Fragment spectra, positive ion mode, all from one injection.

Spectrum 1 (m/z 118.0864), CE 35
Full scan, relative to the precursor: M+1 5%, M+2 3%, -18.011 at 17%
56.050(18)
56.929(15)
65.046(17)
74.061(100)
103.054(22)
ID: Fragments: 74.061 C3H8NO+, 56.050 C3H6N+. The ion is C5H12NO2+. Estimated probability 0.96. Elutes at 681 s.

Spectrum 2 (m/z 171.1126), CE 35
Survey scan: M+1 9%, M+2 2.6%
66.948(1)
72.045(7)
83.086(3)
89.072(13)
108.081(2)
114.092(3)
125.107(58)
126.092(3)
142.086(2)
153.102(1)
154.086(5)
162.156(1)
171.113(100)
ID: Fragments: 125.107 C7H13N2+, 89.072 C3H9N2O+. The ion is C8H15N2O2+. Estimated probability 0.99. Elutes at 685 s.

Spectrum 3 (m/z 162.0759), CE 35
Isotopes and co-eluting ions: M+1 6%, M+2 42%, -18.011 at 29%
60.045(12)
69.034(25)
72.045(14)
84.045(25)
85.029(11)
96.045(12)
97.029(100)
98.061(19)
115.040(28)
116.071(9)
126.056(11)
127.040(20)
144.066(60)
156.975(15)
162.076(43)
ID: Fragments: 144.066 C6H10NO3+, 115.040 C5H7O3+, 97.029 C5H5O2+, 69.034 C4H5O+. The ion is C6H12NO4+. Estimated probability 1.00. Elutes at 688 s.

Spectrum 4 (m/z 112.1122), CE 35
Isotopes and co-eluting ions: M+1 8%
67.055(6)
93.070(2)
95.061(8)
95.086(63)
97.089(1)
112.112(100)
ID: Fragment formulas: 95.086 C7H11+, 67.055 C5H7+. The ion is C7H14N+. Estimated probability 1.00. Elutes at 695 s.

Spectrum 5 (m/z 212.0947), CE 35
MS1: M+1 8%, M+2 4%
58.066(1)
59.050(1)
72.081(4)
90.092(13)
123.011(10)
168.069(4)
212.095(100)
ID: Main product ions: 168.069 C5H14NO3S+, 123.011 C3H7O3S+, 90.092 C4H12NO+, 72.081 C4H10N+. The ion is C7H18NO4S+. Likely class: Organic sulfonic acids and derivatives. Estimated probability 1.00. Elutes at 698 s.

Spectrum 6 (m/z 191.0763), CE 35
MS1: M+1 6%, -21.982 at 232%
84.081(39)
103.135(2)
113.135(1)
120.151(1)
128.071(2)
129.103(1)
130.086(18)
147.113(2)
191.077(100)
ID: No confident match or formula. Elutes at 705 s.

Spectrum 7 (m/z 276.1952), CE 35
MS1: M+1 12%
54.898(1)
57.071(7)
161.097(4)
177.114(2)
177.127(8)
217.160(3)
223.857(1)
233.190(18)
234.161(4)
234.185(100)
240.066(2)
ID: Assigned ions: 234.185 C15H24NO+, 233.190 C16H25O+. The ion is C17H26NO2+. Estimated probability 0.93. Elutes at 708 s.
Ranked candidates for C17H25NO2 [M+H]+: 0.10 CC(C)(C)c1cc(C2CC(=O)N2)cc(C(C)(C)C)c1O (in silico) | 0.03 3-(3,5-ditert-butyl-2-hydroxyphenyl)prop-2-enamide, CC(C)(C)c1cc(C=CC(N)=O)c(O)c(C(C)(C)C)c1 | 0.87 other

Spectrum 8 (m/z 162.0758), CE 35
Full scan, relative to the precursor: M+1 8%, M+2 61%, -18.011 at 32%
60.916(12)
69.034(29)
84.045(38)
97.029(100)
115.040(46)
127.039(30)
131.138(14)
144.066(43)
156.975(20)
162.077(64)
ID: Fragment formulas: 144.066 C6H10NO3+, 115.040 C5H7O3+, 97.029 C5H5O2+, 84.045 C4H6NO+. The ion is C6H12NO4+. Estimated probability 0.99. Elutes at 715 s.

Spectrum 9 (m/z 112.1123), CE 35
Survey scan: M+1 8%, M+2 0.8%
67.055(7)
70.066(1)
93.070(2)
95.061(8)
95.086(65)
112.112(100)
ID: Main product ions: 95.086 C7H11+, 67.055 C5H7+. The ion is C7H14N+. Estimated probability 1.00. Elutes at 719 s.

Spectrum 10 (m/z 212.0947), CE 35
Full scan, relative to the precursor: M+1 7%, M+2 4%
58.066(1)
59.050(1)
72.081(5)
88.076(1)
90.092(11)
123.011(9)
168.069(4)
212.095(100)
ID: Main product ions: 123.011 C3H7O3S+, 90.092 C4H12NO+. The ion is C7H18NO4S+. Likely class: Organic sulfonic acids and derivatives. Estimated probability 1.00. Elutes at 722 s.

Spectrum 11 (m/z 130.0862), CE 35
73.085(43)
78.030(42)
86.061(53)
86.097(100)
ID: Fragment formulas: 86.097 C5H12N+, 86.061 C4H8NO+. The ion is C6H12NO2+. Estimated probability 0.98. Elutes at 725 s.

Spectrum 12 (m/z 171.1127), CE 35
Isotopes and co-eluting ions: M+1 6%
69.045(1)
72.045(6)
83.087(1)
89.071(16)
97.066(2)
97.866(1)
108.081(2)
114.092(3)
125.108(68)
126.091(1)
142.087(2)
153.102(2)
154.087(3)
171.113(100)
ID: Assigned ions: 125.108 C7H13N2+, 114.092 C6H12NO+, 89.071 C3H9N2O+, 72.045 C3H6NO+. The ion is C8H15N2O2+. Estimated probability 0.99. Elutes at 728 s.

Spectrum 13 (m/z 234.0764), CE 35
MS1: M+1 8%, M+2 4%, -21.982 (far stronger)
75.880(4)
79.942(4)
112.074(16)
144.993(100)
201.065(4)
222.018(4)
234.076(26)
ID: The ion is C7H17NNaO4S+. Another ion of the same compound would help confirm this. Estimated probability 0.98. Elutes at 735 s.

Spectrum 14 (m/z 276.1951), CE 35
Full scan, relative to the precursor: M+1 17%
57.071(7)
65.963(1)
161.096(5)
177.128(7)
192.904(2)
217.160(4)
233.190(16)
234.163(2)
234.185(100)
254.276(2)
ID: Assigned ions: 234.185 C15H24NO+, 233.190 C16H25O+, 177.128 C12H17O+, 57.071 C4H9+. The ion is C17H26NO2+. Estimated probability 0.93. Elutes at 739 s.
Ranked candidates for C17H25NO2 [M+H]+: 0.10 CC(C)(C)c1cc(C2CC(=O)N2)cc(C(C)(C)C)c1O (in silico) | 0.03 3-(3,5-ditert-butyl-2-hydroxyphenyl)prop-2-enamide, CC(C)(C)c1cc(C=CC(N)=O)c(O)c(C(C)(C)C)c1 | 0.87 other

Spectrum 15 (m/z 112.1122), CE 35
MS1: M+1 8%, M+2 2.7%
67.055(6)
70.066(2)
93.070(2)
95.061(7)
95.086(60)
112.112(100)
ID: Assigned ions: 95.086 C7H11+, 67.055 C5H7+. The ion is C7H14N+. Estimated probability 1.00. Elutes at 742 s.

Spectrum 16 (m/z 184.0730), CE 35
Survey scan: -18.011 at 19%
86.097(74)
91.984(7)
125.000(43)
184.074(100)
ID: Fragments: 125.000 C2H6O4P+, 86.097 C5H12N+. The ion is C5H15NO4P+. Likely class: Organic phosphoric acids and derivatives. Estimated probability 0.92. Elutes at 742 s.

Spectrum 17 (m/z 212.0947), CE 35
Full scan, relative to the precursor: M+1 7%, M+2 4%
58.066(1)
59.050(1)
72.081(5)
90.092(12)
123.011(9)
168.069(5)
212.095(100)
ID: Fragments: 168.069 C5H14NO3S+, 123.011 C3H7O3S+, 90.092 C4H12NO+. The ion is C7H18NO4S+. Likely class: Organic sulfonic acids and derivatives. Estimated probability 1.00. Elutes at 745 s.

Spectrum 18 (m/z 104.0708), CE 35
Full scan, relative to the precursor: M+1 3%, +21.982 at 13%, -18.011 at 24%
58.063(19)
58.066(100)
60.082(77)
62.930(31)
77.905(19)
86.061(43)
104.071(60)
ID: Main product ions: 86.061 C4H8NO+, 60.082 C3H10N+, 58.066 C3H8N+. C4H10NO2+; most likely C4H9NO2 as [M+H]+. No structure assigned. Estimated probability 0.94. Elutes at 749 s.
Ranked candidates for C4H9NO2 [M+H]+: 0.13 gamma-Aminobutyric acid, NCCCC(=O)O | 0.08 HBA, CC(O)CC(N)=O | 0.04 2-aminobutyric acid, CCC(N)C(=O)O | 0.75 other

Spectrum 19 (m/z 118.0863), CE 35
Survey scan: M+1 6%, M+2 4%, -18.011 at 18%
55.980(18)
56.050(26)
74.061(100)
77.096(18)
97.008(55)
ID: Fragments: 74.061 C3H8NO+, 56.050 C3H6N+. The ion is C5H12NO2+. Estimated probability 0.94. Elutes at 752 s.

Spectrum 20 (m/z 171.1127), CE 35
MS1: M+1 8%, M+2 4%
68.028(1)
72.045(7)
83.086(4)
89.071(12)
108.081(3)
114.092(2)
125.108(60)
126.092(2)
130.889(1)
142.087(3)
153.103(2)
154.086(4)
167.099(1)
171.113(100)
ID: Fragment formulas: 125.108 C7H13N2+, 89.071 C3H9N2O+. The ion is C8H15N2O2+. Estimated probability 0.99. Elutes at 752 s.

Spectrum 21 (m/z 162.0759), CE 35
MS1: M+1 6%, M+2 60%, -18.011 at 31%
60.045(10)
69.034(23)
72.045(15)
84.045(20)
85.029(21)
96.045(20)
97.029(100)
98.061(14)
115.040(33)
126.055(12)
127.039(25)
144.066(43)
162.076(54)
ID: Assigned ions: 144.066 C6H10NO3+, 115.040 C5H7O3+, 97.029 C5H5O2+. The ion is C6H12NO4+. Estimated probability 1.00. Elutes at 756 s.

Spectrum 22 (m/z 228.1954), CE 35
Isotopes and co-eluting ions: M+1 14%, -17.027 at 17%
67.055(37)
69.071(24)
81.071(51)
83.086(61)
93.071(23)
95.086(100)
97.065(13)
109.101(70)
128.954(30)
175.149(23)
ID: Assigned ions: 109.101 C8H13+, 95.086 C7H11+, 83.086 C6H11+, 81.071 C6H9+, 69.071 C5H9+, 67.055 C5H7+. The ion is C13H26NO2+. Estimated probability 1.00. Elutes at 759 s.

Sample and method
Source: Homo sapiens
Mass spectrometer: Thermo Q Exactive Orbitrap
Run details: time: day 3; material: primary NK cells from blood; treatment: IL-2 and IL-15 stimulation
Data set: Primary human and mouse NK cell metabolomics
